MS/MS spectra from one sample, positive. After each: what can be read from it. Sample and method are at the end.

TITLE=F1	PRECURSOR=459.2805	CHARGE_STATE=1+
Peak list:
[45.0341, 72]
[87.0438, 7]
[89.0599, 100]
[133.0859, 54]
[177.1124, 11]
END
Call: Ion formula C20H43O11+; adduct and structure open. Class: Organooxygen compounds.
Assigned peaks: m/z 177.1124 C8H17O4+; m/z 133.0859 C6H13O3+; m/z 89.0599 C4H9O2+; m/z 87.0438 C4H7O2+; m/z 45.0341 C2H5O+

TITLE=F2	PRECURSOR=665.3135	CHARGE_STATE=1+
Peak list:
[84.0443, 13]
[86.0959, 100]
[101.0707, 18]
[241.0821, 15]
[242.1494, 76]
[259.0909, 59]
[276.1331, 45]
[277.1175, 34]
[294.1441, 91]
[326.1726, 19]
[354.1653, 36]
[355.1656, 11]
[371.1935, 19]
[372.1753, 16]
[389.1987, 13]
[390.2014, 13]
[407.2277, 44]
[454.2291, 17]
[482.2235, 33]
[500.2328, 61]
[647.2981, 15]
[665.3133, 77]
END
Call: Ion C30H45N6O11+, likely [M+H]+ of C30H44N6O11; structure open. Class: Carboxylic acids and derivatives.
Assigned peaks: m/z 665.3133 precursor; m/z 500.2328 C21H34N5O9+; m/z 482.2235 C21H32N5O8+; m/z 390.2014 C20H28N3O5+; m/z 389.1987 C11H29N6O9+; m/z 372.1753 C16H26N3O7+; m/z 354.1653 C16H24N3O6+; m/z 294.1441 C14H20N3O4+; m/z 277.1175 C14H17N2O4+; m/z 276.1331 C14H18N3O3+; m/z 242.1494 C11H20N3O3+; m/z 101.0707 C4H9N2O+; m/z 86.0959 C5H12N+; m/z 84.0443 C4H6NO+
Structure candidates for C30H44N6O11 [M+H]+, most likely first: CC(C)CC(NC(=O)C(CCC(=O)O)NC(=O)C(N)CCC(=O)O)C(=O)NC(CCC(N)=O)C(=O)NC(Cc1ccccc1)C(=O)O (in silico): 0.22; other: 0.78

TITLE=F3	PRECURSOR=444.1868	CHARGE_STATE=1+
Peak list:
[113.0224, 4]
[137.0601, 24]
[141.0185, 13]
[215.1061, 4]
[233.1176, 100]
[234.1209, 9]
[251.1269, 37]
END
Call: Ion C20H30NO10+, likely [M+NH4]+ of C20H26O10; structure open. Class: Organooxygen compounds.
Assigned peaks: m/z 251.1269 C14H19O4+; m/z 233.1176 C14H17O3+; m/z 215.1061 C14H15O2+; m/z 141.0185 C6H5O4+; m/z 137.0601 C8H9O2+; m/z 113.0224 C5H5O3+
Structure candidates for C20H26O10 [M+NH4]+, most likely first: delta-CEHC glucuronide, Cc1cc(OC2OC(C(=O)O)C(O)C(O)C2O)cc2c1OC(C)(CCC(=O)O)CC2: 0.13; other: 0.87

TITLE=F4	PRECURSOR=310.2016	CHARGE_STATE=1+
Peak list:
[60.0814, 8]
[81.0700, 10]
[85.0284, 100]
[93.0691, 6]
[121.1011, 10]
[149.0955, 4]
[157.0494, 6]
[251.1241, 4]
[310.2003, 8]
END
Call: Ion formula C17H28NO4+; adduct and structure open. Class: Fatty Acyls.
Assigned peaks: m/z 310.2003 precursor; m/z 157.0494 C7H9O4+; m/z 149.0955 C10H13O+; m/z 121.1011 C9H13+; m/z 93.0691 C7H9+; m/z 85.0284 C4H5O2+; m/z 81.0700 C6H9+; m/z 60.0814 C3H10N+

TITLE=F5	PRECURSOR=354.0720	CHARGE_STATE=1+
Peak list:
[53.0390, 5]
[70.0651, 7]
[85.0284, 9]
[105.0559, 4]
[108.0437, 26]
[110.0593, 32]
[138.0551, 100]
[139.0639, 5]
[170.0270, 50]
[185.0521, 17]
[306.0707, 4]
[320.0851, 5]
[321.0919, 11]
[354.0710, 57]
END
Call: [M+H]+ of 4'-O-Demethyl pantoprazole sulfide (C15H13F2N3O3S); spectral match. COc1c(CSc2nc3ccc(OC(F)F)cc3[nH]2)[nH]ccc1=O. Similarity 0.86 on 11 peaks.
Assigned peaks: m/z 354.0710 precursor; m/z 321.0919 C15H13F2N3O3+•; m/z 320.0851 C15H12F2N3O3+ (loss of H2S); m/z 185.0521 C8H7F2N2O+; m/z 110.0593 C6H8NO+; m/z 108.0437 C6H6NO+

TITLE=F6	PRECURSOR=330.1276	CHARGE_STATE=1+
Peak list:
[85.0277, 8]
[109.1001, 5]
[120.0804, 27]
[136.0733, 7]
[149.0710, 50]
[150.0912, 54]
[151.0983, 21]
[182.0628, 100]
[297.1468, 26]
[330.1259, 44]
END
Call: Formula C17H19N3O2S, ion [M+H]+. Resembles Ufiprazole (COc1ccc2nc(SCc3ncc(C)c(OC)c3C)[nH]c2c1) but not peak for peak; possibly an isomer. (Organoheterocyclic compounds / Benzimidazoles). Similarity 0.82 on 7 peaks.
Assigned peaks: m/z 330.1259 precursor; m/z 297.1468 C17H19N3O2+•; m/z 182.0628 C9H12NOS+; m/z 151.0983 C9H13NO+•; m/z 150.0912 C9H12NO+; m/z 149.0710 C8H9N2O+; m/z 120.0804 C8H10N+

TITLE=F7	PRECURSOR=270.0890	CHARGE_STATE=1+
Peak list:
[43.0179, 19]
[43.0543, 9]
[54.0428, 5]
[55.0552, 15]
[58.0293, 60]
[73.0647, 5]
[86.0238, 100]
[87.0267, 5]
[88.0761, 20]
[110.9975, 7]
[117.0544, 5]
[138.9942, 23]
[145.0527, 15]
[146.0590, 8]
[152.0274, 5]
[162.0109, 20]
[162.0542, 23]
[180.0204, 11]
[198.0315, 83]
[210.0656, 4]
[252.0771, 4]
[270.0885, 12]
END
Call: Ion C12H17NO4P+; neutral C12H16NO4P, RDBE 6; structure open.
Assigned peaks: m/z 270.0885 precursor; m/z 252.0771 C12H15NO3P+ (loss of H2O); m/z 198.0315 C8H9NO3P+ (loss of C4H8O); m/z 146.0590 C9H8NO+; m/z 145.0527 C9H7NO+•; m/z 88.0761 C4H10NO+; m/z 73.0647 C4H9O+; m/z 58.0293 C2H4NO+; m/z 43.0543 C3H7+; m/z 43.0179 C2H3O+

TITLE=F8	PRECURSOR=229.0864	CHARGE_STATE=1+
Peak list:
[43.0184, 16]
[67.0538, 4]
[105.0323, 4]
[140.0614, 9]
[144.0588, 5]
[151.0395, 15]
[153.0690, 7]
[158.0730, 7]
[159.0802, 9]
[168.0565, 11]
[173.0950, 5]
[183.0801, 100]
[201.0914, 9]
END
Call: Ion C14H13O3+, likely [M+H]+ of C14H12O3; structure open. Class: Naphthalenes.
Assigned peaks: m/z 201.0914 C13H13O2+ (loss of CO); m/z 183.0801 C13H11O+ (loss of CH2O2); m/z 173.0950 C12H13O+ (loss of C2O2); m/z 168.0565 C12H8O+•; m/z 159.0802 C11H11O+ (loss of C3H2O2); m/z 153.0690 C12H9+ (loss of C2H4O3); m/z 151.0395 C8H7O3+ (loss of C6H6); m/z 67.0538 C5H7+; m/z 43.0184 C2H3O+
Structure candidates for C14H12O3 [M+H]+, most likely first: 2-(6-methoxynaphthalen-2-yl)prop-2-enoic acid, C=C(C(=O)O)c1ccc2cc(OC)ccc2c1: 0.21; other: 0.79

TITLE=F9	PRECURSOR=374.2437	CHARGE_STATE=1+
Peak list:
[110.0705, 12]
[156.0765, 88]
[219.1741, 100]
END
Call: Ion C21H32N3O3+, likely [M+H]+ of C21H31N3O3; structure open. Class: Carboxylic acids and derivatives.
Assigned peaks: m/z 219.1741 C15H23O+; m/z 156.0765 C6H10N3O2+; m/z 110.0705 C5H8N3+
Structure candidates for C21H31N3O3 [M+H]+, most likely first: CC(C)(C)c1cc(CNC(Cc2cnc[nH]2)C(=O)O)cc(C(C)(C)C)c1O (in silico): 0.20; other: 0.80

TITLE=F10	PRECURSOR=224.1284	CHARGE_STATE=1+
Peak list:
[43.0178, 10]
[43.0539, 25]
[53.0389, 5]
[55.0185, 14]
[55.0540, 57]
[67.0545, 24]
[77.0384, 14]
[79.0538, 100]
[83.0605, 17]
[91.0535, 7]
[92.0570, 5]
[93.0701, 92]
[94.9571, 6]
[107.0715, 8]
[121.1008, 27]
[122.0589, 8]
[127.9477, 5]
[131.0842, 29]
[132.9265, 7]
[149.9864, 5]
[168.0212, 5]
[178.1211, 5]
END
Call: Ion formula C12H18NO3+; adduct and structure open.
Assigned peaks: m/z 122.0589 C7H8NO+; m/z 121.1008 C9H13+; m/z 93.0701 C7H9+; m/z 91.0535 C7H7+; m/z 79.0538 C6H7+; m/z 77.0384 C6H5+; m/z 67.0545 C5H7+; m/z 55.0540 C4H7+; m/z 55.0185 C3H3O+; m/z 53.0389 C4H5+; m/z 43.0539 C3H7+; m/z 43.0178 C2H3O+

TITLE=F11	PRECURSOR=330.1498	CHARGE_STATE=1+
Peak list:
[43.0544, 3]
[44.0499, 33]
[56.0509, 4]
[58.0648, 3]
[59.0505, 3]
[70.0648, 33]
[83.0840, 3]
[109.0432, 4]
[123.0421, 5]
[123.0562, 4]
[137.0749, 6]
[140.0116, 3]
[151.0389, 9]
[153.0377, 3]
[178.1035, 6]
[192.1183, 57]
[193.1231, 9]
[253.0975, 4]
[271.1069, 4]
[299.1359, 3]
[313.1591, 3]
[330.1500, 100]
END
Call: Best structure, with high confidence: Paroxetine, Fc1ccc(C2CCNCC2COc2ccc3c(c2)OCO3)cc1 (C19H20FNO3, [M+H]+). Class: Piperidines.
Assigned peaks: m/z 330.1500 precursor; m/z 192.1183 C12H15FN+; m/z 151.0389 C8H7O3+; m/z 137.0749 C9H10F+; m/z 70.0648 C4H8N+; m/z 58.0648 C3H8N+; m/z 44.0499 C2H6N+; m/z 43.0544 C3H7+
Structure candidates for C19H20FNO3 [M+H]+, most likely first: Paroxetine, Fc1ccc(C2CCNCC2COc2ccc3c(c2)OCO3)cc1: 0.97; other: 0.03

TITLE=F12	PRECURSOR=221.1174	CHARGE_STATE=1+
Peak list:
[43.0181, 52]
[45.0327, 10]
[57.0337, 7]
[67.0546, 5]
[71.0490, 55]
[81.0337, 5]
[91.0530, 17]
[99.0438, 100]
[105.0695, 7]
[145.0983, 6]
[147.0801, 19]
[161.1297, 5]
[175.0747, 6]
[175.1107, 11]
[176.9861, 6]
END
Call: Ion formula C13H17O3+; adduct and structure open.
Assigned peaks: m/z 175.1107 C12H15O+ (loss of CH2O2); m/z 175.0747 C11H11O2+ (loss of C2H6O); m/z 147.0801 C10H11O+ (loss of C3H6O2); m/z 105.0695 C8H9+; m/z 99.0438 C5H7O2+; m/z 81.0337 C5H5O+; m/z 71.0490 C4H7O+; m/z 67.0546 C5H7+; m/z 57.0337 C3H5O+; m/z 45.0327 C2H5O+; m/z 43.0181 C2H3O+

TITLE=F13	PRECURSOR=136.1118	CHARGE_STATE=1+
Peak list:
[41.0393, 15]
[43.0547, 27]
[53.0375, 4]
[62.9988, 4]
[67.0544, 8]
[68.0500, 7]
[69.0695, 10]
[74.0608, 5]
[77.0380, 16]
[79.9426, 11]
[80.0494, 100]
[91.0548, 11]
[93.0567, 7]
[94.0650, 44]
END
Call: Ion formula C9H14N+; adduct and structure open.
Assigned peaks: m/z 94.0650 C6H8N+ (loss of C3H6); m/z 91.0548 C7H7+ (loss of C2H7N); m/z 80.0494 C5H6N+ (loss of C4H8); m/z 77.0380 C6H5+ (loss of C3H9N); m/z 69.0695 C5H9+ (loss of C4H5N); m/z 68.0500 C4H6N+ (loss of C5H8); m/z 67.0544 C5H7+ (loss of C4H7N); m/z 43.0547 C3H7+ (loss of C6H7N); m/z 41.0393 C3H5+ (loss of C6H9N)

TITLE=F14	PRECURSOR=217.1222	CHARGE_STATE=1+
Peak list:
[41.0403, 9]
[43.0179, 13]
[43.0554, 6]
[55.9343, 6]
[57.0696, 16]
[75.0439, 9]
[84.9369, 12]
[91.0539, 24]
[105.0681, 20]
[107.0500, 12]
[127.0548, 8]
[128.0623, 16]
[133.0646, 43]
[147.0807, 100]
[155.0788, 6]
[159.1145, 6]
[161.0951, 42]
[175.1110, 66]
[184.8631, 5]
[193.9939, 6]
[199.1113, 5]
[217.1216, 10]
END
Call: Ion formula C14H17O2+; adduct and structure open.
Assigned peaks: m/z 217.1216 precursor; m/z 199.1113 C14H15O+ (loss of H2O); m/z 175.1110 C12H15O+ (loss of C2H2O); m/z 161.0951 C11H13O+ (loss of C3H4O); m/z 147.0807 C10H11O+ (loss of C4H6O); m/z 133.0646 C9H9O+ (loss of C5H8O); m/z 128.0623 C10H8+•; m/z 127.0548 C10H7+ (loss of C4H10O2); m/z 107.0500 C7H7O+; m/z 91.0539 C7H7+; m/z 75.0439 C3H7O2+; m/z 57.0696 C4H9+; m/z 43.0179 C2H3O+

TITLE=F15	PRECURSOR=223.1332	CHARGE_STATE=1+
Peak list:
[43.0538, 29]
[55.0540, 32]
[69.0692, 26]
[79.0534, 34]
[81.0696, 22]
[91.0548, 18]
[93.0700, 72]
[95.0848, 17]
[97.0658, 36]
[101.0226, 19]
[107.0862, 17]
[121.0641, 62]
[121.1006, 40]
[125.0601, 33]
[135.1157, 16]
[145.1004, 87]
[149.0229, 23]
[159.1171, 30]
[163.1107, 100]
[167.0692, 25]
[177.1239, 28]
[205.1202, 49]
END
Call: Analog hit: 2-(6-hydroxy-6-methyloctyl)-2H-furan-5-one | CCC(C)(O)CCCCCC1C=CC(=O)O1 | [M+H-H2O]+ | delta +13.9793 | +O -H2. Ion formula C13H19O3+. The scaffold is a hypothesis.
Assigned peaks: m/z 167.0692 C9H11O3+ (loss of C4H8); m/z 163.1107 C11H15O+ (loss of C2H4O2); m/z 145.1004 C11H13+ (loss of C2H6O3); m/z 135.1157 C10H15+ (loss of C3H4O3); m/z 125.0601 C7H9O2+ (loss of C6H10O); m/z 121.1006 C9H13+; m/z 121.0641 C8H9O+; m/z 107.0862 C8H11+; m/z 95.0848 C7H11+; m/z 93.0700 C7H9+; m/z 91.0548 C7H7+; m/z 81.0696 C6H9+; m/z 79.0534 C6H7+; m/z 69.0692 C5H9+; m/z 55.0540 C4H7+; m/z 43.0538 C3H7+

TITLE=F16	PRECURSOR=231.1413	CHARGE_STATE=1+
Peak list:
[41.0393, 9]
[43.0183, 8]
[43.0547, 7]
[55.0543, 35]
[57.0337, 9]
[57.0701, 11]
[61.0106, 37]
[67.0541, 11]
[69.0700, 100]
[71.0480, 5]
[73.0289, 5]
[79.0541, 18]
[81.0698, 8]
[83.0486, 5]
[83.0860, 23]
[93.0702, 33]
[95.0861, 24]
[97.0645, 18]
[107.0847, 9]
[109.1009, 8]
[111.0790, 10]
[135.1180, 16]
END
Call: Ion formula C12H23O2S+; adduct and structure open. Another ion of the same compound would help confirm this.
Assigned peaks: m/z 109.1009 C8H13+; m/z 107.0847 C8H11+; m/z 97.0645 C6H9O+; m/z 95.0861 C7H11+; m/z 93.0702 C7H9+; m/z 83.0860 C6H11+; m/z 83.0486 C5H7O+; m/z 81.0698 C6H9+; m/z 79.0541 C6H7+; m/z 73.0289 C3H5O2+; m/z 69.0700 C5H9+; m/z 67.0541 C5H7+; m/z 61.0106 C2H5S+; m/z 57.0701 C4H9+; m/z 57.0337 C3H5O+; m/z 55.0543 C4H7+; m/z 43.0547 C3H7+; m/z 43.0183 C2H3O+; m/z 41.0393 C3H5+

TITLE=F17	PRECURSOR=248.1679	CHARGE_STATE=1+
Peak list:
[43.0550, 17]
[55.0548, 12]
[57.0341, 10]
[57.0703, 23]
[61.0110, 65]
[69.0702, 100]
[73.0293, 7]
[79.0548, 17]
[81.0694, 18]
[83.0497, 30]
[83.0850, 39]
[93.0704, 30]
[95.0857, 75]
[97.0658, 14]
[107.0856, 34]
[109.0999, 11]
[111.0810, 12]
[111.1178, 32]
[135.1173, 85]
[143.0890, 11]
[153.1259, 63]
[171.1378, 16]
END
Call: Ion formula C12H26NO2S+; adduct and structure open.
Assigned peaks: m/z 171.1378 C10H19O2+ (loss of C2H7NS); m/z 143.0890 C8H15S+; m/z 135.1173 C10H15+; m/z 111.0810 C7H11O+; m/z 107.0856 C8H11+; m/z 95.0857 C7H11+; m/z 93.0704 C7H9+; m/z 83.0850 C6H11+; m/z 83.0497 C5H7O+; m/z 81.0694 C6H9+; m/z 79.0548 C6H7+; m/z 73.0293 C3H5O2+; m/z 69.0702 C5H9+; m/z 61.0110 C2H5S+; m/z 57.0703 C4H9+; m/z 57.0341 C3H5O+; m/z 55.0548 C4H7+; m/z 43.0550 C3H7+

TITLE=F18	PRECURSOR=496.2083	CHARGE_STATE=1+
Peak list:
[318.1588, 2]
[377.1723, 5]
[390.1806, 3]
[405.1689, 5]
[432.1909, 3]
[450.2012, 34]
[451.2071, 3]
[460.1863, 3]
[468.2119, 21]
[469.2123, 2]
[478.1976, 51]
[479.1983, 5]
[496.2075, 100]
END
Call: Ion C26H30N3O7+, likely [M+H]+ of C26H29N3O7; structure open.
Assigned peaks: m/z 496.2075 precursor; m/z 478.1976 C26H28N3O6+ (loss of H2O); m/z 468.2119 C25H30N3O6+ (loss of CO); m/z 460.1863 C26H26N3O5+ (loss of 2 H2O); m/z 450.2012 C25H28N3O5+ (loss of CH2O2); m/z 432.1909 C25H26N3O4+ (loss of CH2O2 + H2O); m/z 405.1689 C25H25O5+ (loss of CH5N3O2); m/z 390.1806 C23H24N3O3+; m/z 318.1588 C20H20N3O+

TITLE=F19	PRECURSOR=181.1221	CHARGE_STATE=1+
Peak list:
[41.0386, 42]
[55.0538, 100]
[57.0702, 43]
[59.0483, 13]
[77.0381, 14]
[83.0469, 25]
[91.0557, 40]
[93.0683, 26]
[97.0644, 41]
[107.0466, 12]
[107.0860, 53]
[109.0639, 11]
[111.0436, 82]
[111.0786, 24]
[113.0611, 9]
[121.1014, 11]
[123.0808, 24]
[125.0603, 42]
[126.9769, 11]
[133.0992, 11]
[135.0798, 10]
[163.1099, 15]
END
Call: Ion formula C11H17O2+; adduct and structure open.
Assigned peaks: m/z 135.0798 C9H11O+ (loss of C2H6O); m/z 125.0603 C7H9O2+ (loss of C4H8); m/z 123.0808 C8H11O+ (loss of C3H6O); m/z 121.1014 C9H13+ (loss of C2H4O2); m/z 111.0436 C6H7O2+ (loss of C5H10); m/z 109.0639 C7H9O+ (loss of C4H8O); m/z 107.0860 C8H11+ (loss of C3H6O2); m/z 97.0644 C6H9O+ (loss of C5H8O); m/z 77.0381 C6H5+; m/z 59.0483 C3H7O+; m/z 57.0702 C4H9+; m/z 55.0538 C4H7+; m/z 41.0386 C3H5+
Structure candidates for C11H16O2 [M+H]+, most likely first: Dihydroactinidiolide, CC1(C)CCCC2(C)OC(=O)C=C12: 0.28; other: 0.72

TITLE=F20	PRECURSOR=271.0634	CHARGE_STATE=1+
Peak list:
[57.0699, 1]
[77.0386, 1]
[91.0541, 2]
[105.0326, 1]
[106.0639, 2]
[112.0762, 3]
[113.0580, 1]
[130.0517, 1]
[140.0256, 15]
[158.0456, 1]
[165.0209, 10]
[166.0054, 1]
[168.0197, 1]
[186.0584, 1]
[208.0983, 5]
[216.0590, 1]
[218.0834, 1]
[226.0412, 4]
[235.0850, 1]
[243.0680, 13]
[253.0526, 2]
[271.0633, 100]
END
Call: C15H11ClN2O, [M+H]+: Nordiazepam or an isomer (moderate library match). O=C1CN=C(c2ccccc2)c2cc(Cl)ccc2N1. Class: Organoheterocyclic compounds / Benzodiazepines. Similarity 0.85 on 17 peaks.
Assigned peaks: m/z 271.0633 precursor; m/z 253.0526 C15H10ClN2+ (loss of H2O); m/z 243.0680 C14H12ClN2+ (loss of CO); m/z 226.0412 C14H9ClN+ (loss of CH3NO); m/z 208.0983 C14H12N2+•; m/z 166.0054 C8H5ClNO+; m/z 165.0209 C8H6ClN2+; m/z 140.0256 C7H7ClN+; m/z 105.0326 C7H5O+; m/z 91.0541 C7H7+

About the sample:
Organism: Homo sapiens
MS platform: 6545 Q-TOF LC/MS
Study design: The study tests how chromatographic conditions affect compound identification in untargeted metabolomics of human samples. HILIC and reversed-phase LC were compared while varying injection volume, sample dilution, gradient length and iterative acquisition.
Sample metadata: dose: 30 uL injection
Data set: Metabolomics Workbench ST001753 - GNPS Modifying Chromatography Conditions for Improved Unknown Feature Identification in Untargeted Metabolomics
Tags: GNPS
